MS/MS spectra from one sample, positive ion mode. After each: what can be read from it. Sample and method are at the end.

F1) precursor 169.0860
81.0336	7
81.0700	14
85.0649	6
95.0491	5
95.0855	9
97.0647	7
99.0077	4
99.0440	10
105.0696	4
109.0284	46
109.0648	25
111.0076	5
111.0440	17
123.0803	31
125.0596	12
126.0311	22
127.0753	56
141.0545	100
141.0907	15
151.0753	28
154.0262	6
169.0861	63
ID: Composition C9H13O3+; not identified further. Estimated probability 1.00. tR 1.5 min.
Peaks: 81.0336 C5H5O+ (loss of C4H8O2) | 81.0700 C6H9+ (loss of C3H4O3) | 85.0649 C5H9O+ (loss of C4H4O2) | 95.0491 C6H7O+ (loss of C3H6O2) | 95.0855 C7H11+ (loss of C2H2O3) | 97.0647 C6H9O+ (loss of C3H4O2) | 99.0077 C4H3O3+ (loss of C5H10) | 99.0440 C5H7O2+ (loss of C4H6O) | 109.0284 C6H5O2+ (loss of C3H8O) | 109.0648 C7H9O+ (loss of C2H4O2) | 111.0076 C5H3O3+ (loss of C4H10) | 111.0440 C6H7O2+ (loss of C3H6O) | 123.0803 C8H11O+ (loss of CH2O2) | 125.0596 C7H9O2+ (loss of C2H4O) | 126.0311 C6H6O3+• | 127.0753 C7H11O2+ (loss of C2H2O) | 141.0545 C7H9O3+ (loss of C2H4) | 141.0907 C8H13O2+ (loss of CO) | 151.0753 C9H11O2+ (loss of H2O) | 169.0861 C9H13O3+ (precursor)

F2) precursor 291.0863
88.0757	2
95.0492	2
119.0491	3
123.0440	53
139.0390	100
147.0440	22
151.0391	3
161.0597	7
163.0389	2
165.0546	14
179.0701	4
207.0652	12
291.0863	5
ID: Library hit: epicatechin; C15H14O6; [M+H]+; Oc1cc(O)c2c(c1)OC(c1ccc(O)c(O)c1)C(O)C2. The spectrum does not separate it from 3`,4,4`,5,7-Pentahydroxyflavan (Oc1cc(O)c2c(c1)OC(c1ccc(O)c(O)c1)CC2O). Belongs to Phenylpropanoids and polyketides > Flavonoids. tR 1.4 min.
Peaks: 95.0492 C6H7O+ | 119.0491 C8H7O+ | 123.0440 C7H7O2+ | 139.0390 C7H7O3+ | 147.0440 C9H7O2+ | 151.0391 C8H7O3+ | 161.0597 C10H9O2+ | 163.0389 C9H7O3+ | 165.0546 C9H9O3+ | 179.0701 C10H11O3+ | 207.0652 C11H11O4+ (loss of C4H4O2) | 291.0863 C15H15O6+ (precursor)

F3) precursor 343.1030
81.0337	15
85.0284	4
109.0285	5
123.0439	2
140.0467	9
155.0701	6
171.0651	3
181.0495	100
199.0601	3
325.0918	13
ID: Composition C15H19O9+; not identified further. Class: Tannins. Estimated probability 1.00. tR 1.7 min.
Peaks: 81.0337 C5H5O+ | 85.0284 C4H5O2+ | 109.0285 C6H5O2+ | 155.0701 C8H11O3+ | 181.0495 C9H9O4+ | 325.0918 C15H17O8+ (loss of H2O)

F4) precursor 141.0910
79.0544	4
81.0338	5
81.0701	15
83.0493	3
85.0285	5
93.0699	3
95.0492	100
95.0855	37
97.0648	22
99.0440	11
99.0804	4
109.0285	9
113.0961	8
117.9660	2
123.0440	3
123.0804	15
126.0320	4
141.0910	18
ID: Composition C8H13O2+; not identified further. Estimated probability 1.00. tR 1.6 min.
Peaks: 81.0338 C5H5O+ (loss of C3H8O) | 81.0701 C6H9+ (loss of C2H4O2) | 85.0285 C4H5O2+ (loss of C4H8) | 95.0492 C6H7O+ (loss of C2H6O) | 95.0855 C7H11+ (loss of CH2O2) | 97.0648 C6H9O+ (loss of C2H4O) | 99.0440 C5H7O2+ (loss of C3H6) | 99.0804 C6H11O+ (loss of C2H2O) | 113.0961 C7H13O+ (loss of CO) | 123.0804 C8H11O+ (loss of H2O) | 141.0910 C8H13O2+ (precursor)

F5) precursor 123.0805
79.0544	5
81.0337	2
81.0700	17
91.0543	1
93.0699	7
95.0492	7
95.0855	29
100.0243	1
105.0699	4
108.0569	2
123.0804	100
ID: Composition C8H11O+; not identified further. Estimated probability 1.00. tR 1.6 min.
Peaks: 79.0544 C6H7+ (loss of C2H4O) | 81.0337 C5H5O+ (loss of C3H6) | 81.0700 C6H9+ (loss of C2H2O) | 91.0543 C7H7+ (loss of CH4O) | 93.0699 C7H9+ (loss of CH2O) | 95.0492 C6H7O+ (loss of C2H4) | 95.0855 C7H11+ (loss of CO) | 105.0699 C8H9+ (loss of H2O) | 123.0804 C8H11O+ (precursor)

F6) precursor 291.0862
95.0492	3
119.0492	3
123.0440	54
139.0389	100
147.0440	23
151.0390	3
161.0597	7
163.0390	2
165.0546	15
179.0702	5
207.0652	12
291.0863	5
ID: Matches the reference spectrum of epicatechin. Formula C15H14O6, ion [M+H]+, structure c12cc(O)cc(O)c1CC(O)C(c1ccc(O)c(O)c1)O2. The isomer 3`,4,4`,5,7-Pentahydroxyflavan (Oc1cc(O)c2c(c1)OC(c1ccc(O)c(O)c1)CC2O) fits about as well. Class: Phenylpropanoids and polyketides / Flavonoids. tR 1.5 min.
Peaks: 95.0492 C6H7O+ | 119.0492 C8H7O+ | 123.0440 C7H7O2+ | 139.0389 C7H7O3+ | 147.0440 C9H7O2+ | 151.0390 C8H7O3+ | 161.0597 C10H9O2+ | 163.0390 C9H7O3+ | 165.0546 C9H9O3+ | 179.0702 C10H11O3+ | 207.0652 C11H11O4+ (loss of C4H4O2) | 291.0863 C15H15O6+ (precursor)

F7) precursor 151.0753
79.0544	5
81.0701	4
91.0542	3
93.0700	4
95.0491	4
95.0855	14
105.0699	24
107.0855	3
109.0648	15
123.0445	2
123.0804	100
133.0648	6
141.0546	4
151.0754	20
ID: Composition C9H11O2+; not identified further. Estimated probability 1.00. tR 1.4 min.
Peaks: 79.0544 C6H7+ (loss of C3H4O2) | 81.0701 C6H9+ (loss of C3H2O2) | 95.0491 C6H7O+ (loss of C3H4O) | 95.0855 C7H11+ (loss of C2O2) | 105.0699 C8H9+ (loss of CH2O2) | 109.0648 C7H9O+ (loss of C2H2O) | 123.0804 C8H11O+ (loss of CO) | 133.0648 C9H9O+ (loss of H2O) | 151.0754 C9H11O2+ (precursor)

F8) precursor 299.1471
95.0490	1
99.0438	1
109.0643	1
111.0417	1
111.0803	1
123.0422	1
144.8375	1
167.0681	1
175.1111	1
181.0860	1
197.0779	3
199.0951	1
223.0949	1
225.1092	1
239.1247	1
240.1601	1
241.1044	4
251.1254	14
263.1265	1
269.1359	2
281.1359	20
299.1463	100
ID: Ion C13H24NaO6+, likely [M+Na]+ of C13H24O6; structure open. Estimated probability 0.93. tR 1.5 min.
Peaks: 95.0490 C6H7O+ | 111.0417 C4H8NaO2+ | 123.0422 C5H8NaO2+ | 167.0681 C7H12NaO3+ | 181.0860 C10H13O3+ | 197.0779 C8H14NaO4+ | 223.0949 C10H16NaO4+ (loss of C3H8O2) | 239.1247 C11H20NaO4+ (loss of C2H4O2) | 241.1044 C10H18NaO5+ (loss of C3H6O) | 251.1254 C12H20NaO4+ (loss of CH4O2) | 269.1359 C12H22NaO5+ (loss of CH2O) | 281.1359 C13H22NaO5+ (loss of H2O) | 299.1463 C13H24NaO6+ (precursor)

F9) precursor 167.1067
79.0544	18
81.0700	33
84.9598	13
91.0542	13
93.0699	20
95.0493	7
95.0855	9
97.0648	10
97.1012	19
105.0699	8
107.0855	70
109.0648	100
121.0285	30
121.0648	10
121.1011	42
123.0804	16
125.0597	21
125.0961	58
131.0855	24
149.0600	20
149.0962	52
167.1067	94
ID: Composition C10H15O2+; not identified further. Estimated probability 1.00. tR 1.4 min.
Peaks: 79.0544 C6H7+ (loss of C4H8O2) | 81.0700 C6H9+ (loss of C4H6O2) | 91.0542 C7H7+ (loss of C3H8O2) | 93.0699 C7H9+ (loss of C3H6O2) | 95.0493 C6H7O+ (loss of C4H8O) | 95.0855 C7H11+ (loss of C3H4O2) | 97.0648 C6H9O+ (loss of C4H6O) | 97.1012 C7H13+ (loss of C3H2O2) | 105.0699 C8H9+ (loss of C2H6O2) | 107.0855 C8H11+ (loss of C2H4O2) | 109.0648 C7H9O+ (loss of C3H6O) | 121.0648 C8H9O+ (loss of C2H6O) | 121.1011 C9H13+ (loss of CH2O2) | 123.0804 C8H11O+ (loss of C2H4O) | 125.0597 C7H9O2+ (loss of C3H6) | 125.0961 C8H13O+ (loss of C2H2O) | 131.0855 C10H11+ (loss of 2 H2O) | 149.0962 C10H13O+ (loss of H2O) | 167.1067 C10H15O2+ (precursor)

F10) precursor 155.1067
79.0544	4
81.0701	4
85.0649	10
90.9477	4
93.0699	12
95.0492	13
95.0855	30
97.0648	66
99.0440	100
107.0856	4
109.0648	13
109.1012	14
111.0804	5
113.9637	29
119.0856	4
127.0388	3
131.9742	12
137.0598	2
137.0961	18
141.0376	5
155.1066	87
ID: Composition C9H15O2+; not identified further. May be an in-source fragment. Estimated probability 1.00. tR 1.5 min.
Peaks: 79.0544 C6H7+ (loss of C3H8O2) | 81.0701 C6H9+ (loss of C3H6O2) | 85.0649 C5H9O+ (loss of C4H6O) | 93.0699 C7H9+ (loss of C2H6O2) | 95.0492 C6H7O+ (loss of C3H8O) | 95.0855 C7H11+ (loss of C2H4O2) | 97.0648 C6H9O+ (loss of C3H6O) | 99.0440 C5H7O2+ (loss of C4H8) | 107.0856 C8H11+ (loss of CH4O2) | 109.0648 C7H9O+ (loss of C2H6O) | 109.1012 C8H13+ (loss of CH2O2) | 111.0804 C7H11O+ (loss of C2H4O) | 119.0856 C9H11+ (loss of 2 H2O) | 137.0961 C9H13O+ (loss of H2O) | 155.1066 C9H15O2+ (precursor)

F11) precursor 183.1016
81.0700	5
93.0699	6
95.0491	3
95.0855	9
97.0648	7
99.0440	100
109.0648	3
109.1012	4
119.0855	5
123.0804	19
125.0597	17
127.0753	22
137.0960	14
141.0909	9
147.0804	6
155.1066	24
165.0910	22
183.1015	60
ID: Composition C10H15O3+; not identified further. Estimated probability 1.00. tR 1.5 min.
Peaks: 81.0700 C6H9+ | 93.0699 C7H9+ (loss of C3H6O3) | 95.0855 C7H11+ (loss of C3H4O3) | 97.0648 C6H9O+ (loss of C4H6O2) | 99.0440 C5H7O2+ (loss of C5H8O) | 119.0855 C9H11+ (loss of CH2O2 + H2O) | 123.0804 C8H11O+ (loss of C2H4O2) | 125.0597 C7H9O2+ (loss of C3H6O) | 127.0753 C7H11O2+ (loss of C3H4O) | 137.0960 C9H13O+ (loss of CH2O2) | 141.0909 C8H13O2+ (loss of C2H2O) | 147.0804 C10H11O+ (loss of 2 H2O) | 155.1066 C9H15O2+ (loss of CO) | 165.0910 C10H13O2+ (loss of H2O) | 183.1015 C10H15O3+ (precursor)

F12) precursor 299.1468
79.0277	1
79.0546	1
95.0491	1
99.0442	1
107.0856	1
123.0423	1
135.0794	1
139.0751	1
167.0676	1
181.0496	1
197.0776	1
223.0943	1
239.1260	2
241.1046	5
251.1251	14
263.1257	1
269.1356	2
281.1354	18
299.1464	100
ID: Ion C13H24NaO6+, likely [M+Na]+ of C13H24O6; structure open. Estimated probability 0.94. tR 1.6 min.
Peaks: 95.0491 C6H7O+ | 99.0442 C5H7O2+ | 167.0676 C7H12NaO3+ | 197.0776 C8H14NaO4+ | 223.0943 C10H16NaO4+ (loss of C3H8O2) | 239.1260 C11H20NaO4+ (loss of C2H4O2) | 241.1046 C10H18NaO5+ (loss of C3H6O) | 251.1251 C12H20NaO4+ (loss of CH4O2) | 269.1356 C12H22NaO5+ (loss of CH2O) | 281.1354 C13H22NaO5+ (loss of H2O) | 299.1464 C13H24NaO6+ (precursor)

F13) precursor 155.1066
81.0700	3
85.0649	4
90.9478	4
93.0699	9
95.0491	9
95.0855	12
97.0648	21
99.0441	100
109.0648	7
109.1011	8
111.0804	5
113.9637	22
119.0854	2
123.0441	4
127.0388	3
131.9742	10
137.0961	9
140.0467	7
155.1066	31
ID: Composition C9H15O2+; not identified further. May be an in-source fragment. Estimated probability 1.00. tR 1.6 min.
Peaks: 93.0699 C7H9+ (loss of C2H6O2) | 95.0491 C6H7O+ (loss of C3H8O) | 95.0855 C7H11+ (loss of C2H4O2) | 97.0648 C6H9O+ (loss of C3H6O) | 99.0441 C5H7O2+ (loss of C4H8) | 109.0648 C7H9O+ (loss of C2H6O) | 109.1011 C8H13+ (loss of CH2O2) | 111.0804 C7H11O+ (loss of C2H4O) | 137.0961 C9H13O+ (loss of H2O) | 155.1066 C9H15O2+ (precursor)

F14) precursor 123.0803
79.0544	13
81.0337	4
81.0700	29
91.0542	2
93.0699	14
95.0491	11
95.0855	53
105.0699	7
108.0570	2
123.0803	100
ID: Composition C8H11O+; not identified further. Estimated probability 1.00. tR 1.5 min.
Peaks: 79.0544 C6H7+ (loss of C2H4O) | 81.0337 C5H5O+ (loss of C3H6) | 81.0700 C6H9+ (loss of C2H2O) | 91.0542 C7H7+ (loss of CH4O) | 93.0699 C7H9+ (loss of CH2O) | 95.0491 C6H7O+ (loss of C2H4) | 95.0855 C7H11+ (loss of CO) | 105.0699 C8H9+ (loss of H2O) | 123.0803 C8H11O+ (precursor)

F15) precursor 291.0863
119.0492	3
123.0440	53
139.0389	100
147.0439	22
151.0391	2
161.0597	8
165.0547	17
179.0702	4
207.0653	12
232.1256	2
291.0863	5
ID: Neutral formula C15H14O6 ([M+H]+); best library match epicatechin, SMILES Oc1cc(O)c2c(c1)OC(c1ccc(O)c(O)c1)C(O)C2. The spectrum does not separate it from 3`,4,4`,5,7-Pentahydroxyflavan (Oc1cc(O)c2c(c1)OC(c1ccc(O)c(O)c1)CC2O). Belongs to Phenylpropanoids and polyketides > Flavonoids. tR 1.6 min.
Peaks: 119.0492 C8H7O+ | 123.0440 C7H7O2+ | 139.0389 C7H7O3+ | 147.0439 C9H7O2+ | 151.0391 C8H7O3+ | 161.0597 C10H9O2+ | 165.0547 C9H9O3+ | 179.0702 C10H11O3+ | 207.0653 C11H11O4+ (loss of C4H4O2) | 291.0863 C15H15O6+ (precursor)

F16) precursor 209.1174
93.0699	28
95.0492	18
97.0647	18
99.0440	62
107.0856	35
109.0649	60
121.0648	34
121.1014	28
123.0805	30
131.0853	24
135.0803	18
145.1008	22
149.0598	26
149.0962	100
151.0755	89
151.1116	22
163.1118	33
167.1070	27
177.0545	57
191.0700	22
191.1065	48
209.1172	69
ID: Composition C12H17O3+; not identified further. Estimated probability 1.00. tR 1.5 min.
Peaks: 93.0699 C7H9+ | 95.0492 C6H7O+ | 97.0647 C6H9O+ | 99.0440 C5H7O2+ | 107.0856 C8H11+ | 109.0649 C7H9O+ | 121.0648 C8H9O+ (loss of C4H8O2) | 121.1014 C9H13+ (loss of C3H4O3) | 123.0805 C8H11O+ (loss of C4H6O2) | 131.0853 C10H11+ (loss of C2H6O3) | 135.0803 C9H11O+ (loss of C3H6O2) | 145.1008 C11H13+ (loss of CH2O2 + H2O) | 149.0598 C9H9O2+ (loss of C3H8O) | 149.0962 C10H13O+ (loss of C2H4O2) | 151.0755 C9H11O2+ (loss of C3H6O) | 151.1116 C10H15O+ (loss of C2H2O2) | 163.1118 C11H15O+ (loss of CH2O2) | 167.1070 C10H15O2+ (loss of C2H2O) | 191.1065 C12H15O2+ (loss of H2O) | 209.1172 C12H17O3+ (precursor)

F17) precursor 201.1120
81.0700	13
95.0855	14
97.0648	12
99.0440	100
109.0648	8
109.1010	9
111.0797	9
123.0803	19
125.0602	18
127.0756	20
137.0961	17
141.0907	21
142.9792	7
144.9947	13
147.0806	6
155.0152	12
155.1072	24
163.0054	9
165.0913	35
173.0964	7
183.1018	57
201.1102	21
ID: Composition C10H17O4+; not identified further. Estimated probability 1.00. tR 1.5 min.
Peaks: 81.0700 C6H9+ | 95.0855 C7H11+ | 97.0648 C6H9O+ | 99.0440 C5H7O2+ | 109.0648 C7H9O+ (loss of C3H8O3) | 109.1010 C8H13+ (loss of C2H4O4) | 111.0797 C7H11O+ (loss of C3H6O3) | 123.0803 C8H11O+ (loss of C2H6O3) | 125.0602 C7H9O2+ (loss of C3H8O2) | 127.0756 C7H11O2+ (loss of C3H6O2) | 137.0961 C9H13O+ (loss of CH2O2 + H2O) | 141.0907 C8H13O2+ (loss of C2H4O2) | 147.0806 C10H11O+ (loss of 3 H2O) | 155.1072 C9H15O2+ (loss of CH2O2) | 165.0913 C10H13O2+ (loss of 2 H2O) | 183.1018 C10H15O3+ (loss of H2O) | 201.1102 C10H17O4+ (precursor)

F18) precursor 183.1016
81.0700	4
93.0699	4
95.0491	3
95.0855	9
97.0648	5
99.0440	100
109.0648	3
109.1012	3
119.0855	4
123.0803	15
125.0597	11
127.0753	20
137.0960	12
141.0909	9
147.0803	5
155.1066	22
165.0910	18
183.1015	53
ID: Composition C10H15O3+; not identified further. Estimated probability 1.00. tR 1.4 min.
Peaks: 81.0700 C6H9+ | 93.0699 C7H9+ (loss of C3H6O3) | 95.0855 C7H11+ (loss of C3H4O3) | 97.0648 C6H9O+ (loss of C4H6O2) | 99.0440 C5H7O2+ (loss of C5H8O) | 119.0855 C9H11+ (loss of CH2O2 + H2O) | 123.0803 C8H11O+ (loss of C2H4O2) | 125.0597 C7H9O2+ (loss of C3H6O) | 127.0753 C7H11O2+ (loss of C3H4O) | 137.0960 C9H13O+ (loss of CH2O2) | 141.0909 C8H13O2+ (loss of C2H2O) | 147.0803 C10H11O+ (loss of 2 H2O) | 155.1066 C9H15O2+ (loss of CO) | 165.0910 C10H13O2+ (loss of H2O) | 183.1015 C10H15O3+ (precursor)

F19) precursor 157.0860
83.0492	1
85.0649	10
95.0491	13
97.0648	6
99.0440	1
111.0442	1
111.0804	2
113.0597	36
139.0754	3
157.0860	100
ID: Composition C8H13O3+; not identified further. Estimated probability 1.00. tR 1.5 min.
Peaks: 85.0649 C5H9O+ (loss of C3H4O2) | 95.0491 C6H7O+ (loss of C2H6O2) | 97.0648 C6H9O+ (loss of C2H4O2) | 111.0804 C7H11O+ (loss of CH2O2) | 113.0597 C6H9O2+ (loss of C2H4O) | 139.0754 C8H11O2+ (loss of H2O) | 157.0860 C8H13O3+ (precursor)

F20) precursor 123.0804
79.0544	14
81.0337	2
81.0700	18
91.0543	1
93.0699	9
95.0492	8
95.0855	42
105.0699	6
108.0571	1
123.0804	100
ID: Composition C8H11O+; not identified further. Estimated probability 1.00. tR 1.4 min.
Peaks: 79.0544 C6H7+ (loss of C2H4O) | 81.0337 C5H5O+ (loss of C3H6) | 81.0700 C6H9+ (loss of C2H2O) | 93.0699 C7H9+ (loss of CH2O) | 95.0492 C6H7O+ (loss of C2H4) | 95.0855 C7H11+ (loss of CO) | 105.0699 C8H9+ (loss of H2O) | 123.0804 C8H11O+ (precursor)

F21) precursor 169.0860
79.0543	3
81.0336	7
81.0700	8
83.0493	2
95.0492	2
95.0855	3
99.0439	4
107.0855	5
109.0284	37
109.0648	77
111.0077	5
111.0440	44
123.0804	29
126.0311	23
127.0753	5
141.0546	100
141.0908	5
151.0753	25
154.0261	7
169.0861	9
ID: Composition C9H13O3+; not identified further. Estimated probability 1.00. tR 1.6 min.
Peaks: 81.0336 C5H5O+ (loss of C4H8O2) | 81.0700 C6H9+ (loss of C3H4O3) | 99.0439 C5H7O2+ (loss of C4H6O) | 107.0855 C8H11+ (loss of CH2O3) | 109.0284 C6H5O2+ (loss of C3H8O) | 109.0648 C7H9O+ (loss of C2H4O2) | 111.0077 C5H3O3+ (loss of C4H10) | 111.0440 C6H7O2+ (loss of C3H6O) | 123.0804 C8H11O+ (loss of CH2O2) | 126.0311 C6H6O3+• | 127.0753 C7H11O2+ (loss of C2H2O) | 141.0546 C7H9O3+ (loss of C2H4) | 141.0908 C8H13O2+ (loss of CO) | 151.0753 C9H11O2+ (loss of H2O) | 169.0861 C9H13O3+ (precursor)

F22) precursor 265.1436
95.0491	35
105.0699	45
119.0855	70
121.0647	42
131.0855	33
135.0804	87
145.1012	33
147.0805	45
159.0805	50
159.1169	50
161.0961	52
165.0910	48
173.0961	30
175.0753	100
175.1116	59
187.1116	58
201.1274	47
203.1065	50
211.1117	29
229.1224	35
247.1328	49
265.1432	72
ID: Composition C15H21O4+; not identified further. Estimated probability 1.00. tR 1.7 min.
Peaks: 95.0491 C6H7O+ | 105.0699 C8H9+ | 119.0855 C9H11+ | 121.0647 C8H9O+ | 131.0855 C10H11+ | 135.0804 C9H11O+ | 145.1012 C11H13+ | 147.0805 C10H11O+ | 159.0805 C11H11O+ | 159.1169 C12H15+ | 161.0961 C11H13O+ | 165.0910 C10H13O2+ | 173.0961 C12H13O+ (loss of C3H8O3) | 175.0753 C11H11O2+ (loss of C4H10O2) | 175.1116 C12H15O+ (loss of C3H6O3) | 187.1116 C13H15O+ (loss of C2H6O3) | 201.1274 C14H17O+ (loss of CH2O2 + H2O) | 203.1065 C13H15O2+ (loss of C2H6O2) | 211.1117 C15H15O+ (loss of 3 H2O) | 229.1224 C15H17O2+ (loss of 2 H2O) | 247.1328 C15H19O3+ (loss of H2O) | 265.1432 C15H21O4+ (precursor)

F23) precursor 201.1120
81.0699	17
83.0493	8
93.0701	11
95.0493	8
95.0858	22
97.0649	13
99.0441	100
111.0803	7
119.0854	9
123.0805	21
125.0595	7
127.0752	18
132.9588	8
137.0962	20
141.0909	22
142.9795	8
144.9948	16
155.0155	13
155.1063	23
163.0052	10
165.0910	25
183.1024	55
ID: Composition C10H17O4+; not identified further. Estimated probability 1.00. tR 1.4 min.
Peaks: 81.0699 C6H9+ | 83.0493 C5H7O+ | 93.0701 C7H9+ | 95.0493 C6H7O+ | 95.0858 C7H11+ | 97.0649 C6H9O+ | 99.0441 C5H7O2+ | 111.0803 C7H11O+ (loss of C3H6O3) | 119.0854 C9H11+ (loss of CH6O4) | 123.0805 C8H11O+ (loss of C2H6O3) | 125.0595 C7H9O2+ (loss of C3H8O2) | 127.0752 C7H11O2+ (loss of C3H6O2) | 137.0962 C9H13O+ (loss of CH2O2 + H2O) | 141.0909 C8H13O2+ (loss of C2H4O2) | 155.1063 C9H15O2+ (loss of CH2O2) | 165.0910 C10H13O2+ (loss of 2 H2O) | 183.1024 C10H15O3+ (loss of H2O)

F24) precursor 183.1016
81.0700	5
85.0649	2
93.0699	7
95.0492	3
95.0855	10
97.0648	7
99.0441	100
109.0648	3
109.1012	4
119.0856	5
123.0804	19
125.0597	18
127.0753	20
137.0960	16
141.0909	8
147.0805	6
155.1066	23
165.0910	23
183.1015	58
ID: Composition C10H15O3+; not identified further. Estimated probability 1.00. tR 1.6 min.
Peaks: 81.0700 C6H9+ | 93.0699 C7H9+ (loss of C3H6O3) | 95.0855 C7H11+ (loss of C3H4O3) | 97.0648 C6H9O+ (loss of C4H6O2) | 99.0441 C5H7O2+ (loss of C5H8O) | 119.0856 C9H11+ (loss of CH2O2 + H2O) | 123.0804 C8H11O+ (loss of C2H4O2) | 125.0597 C7H9O2+ (loss of C3H6O) | 127.0753 C7H11O2+ (loss of C3H4O) | 137.0960 C9H13O+ (loss of CH2O2) | 141.0909 C8H13O2+ (loss of C2H2O) | 147.0805 C10H11O+ (loss of 2 H2O) | 155.1066 C9H15O2+ (loss of CO) | 165.0910 C10H13O2+ (loss of H2O) | 183.1015 C10H15O3+ (precursor)

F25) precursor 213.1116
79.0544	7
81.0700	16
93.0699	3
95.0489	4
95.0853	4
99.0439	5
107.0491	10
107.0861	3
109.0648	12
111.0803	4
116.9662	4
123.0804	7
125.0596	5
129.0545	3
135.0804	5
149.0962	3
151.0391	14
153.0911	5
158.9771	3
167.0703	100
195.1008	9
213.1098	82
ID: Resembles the [M+H]+ spectrum of Papyracillic acid A (C=C1C(C)C(C)(O)OC12OC(=O)C=C2OC, m/z 227.0914); the precursor differs by +H2 -O. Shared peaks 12, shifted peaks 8. That gives C11H16O4 ([M+H]+). Treat the relationship as a lead only. tR 1.5 min.
Peaks: 79.0544 C6H7+ | 81.0700 C6H9+ | 93.0699 C7H9+ | 95.0489 C6H7O+ | 95.0853 C7H11+ | 99.0439 C5H7O2+ | 107.0491 C7H7O+ | 107.0861 C8H11+ | 109.0648 C7H9O+ | 111.0803 C7H11O+ | 123.0804 C8H11O+ (loss of C3H6O3) | 125.0596 C7H9O2+ (loss of C4H8O2) | 135.0804 C9H11O+ (loss of C2H6O3) | 149.0962 C10H13O+ (loss of CH2O2 + H2O) | 153.0911 C9H13O2+ (loss of C2H4O2) | 167.0703 C9H11O3+ (loss of C2H6O) | 195.1008 C11H15O3+ (loss of H2O) | 213.1098 C11H17O4+ (precursor)

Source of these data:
Species named by the depositors: Homo sapiens
Instrument: Q Exactive
Study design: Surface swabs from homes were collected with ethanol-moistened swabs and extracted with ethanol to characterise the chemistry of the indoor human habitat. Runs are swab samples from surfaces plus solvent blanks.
Material: surface swab
Setting: house
Extract: ethanol
Title: Homechem LCMS data
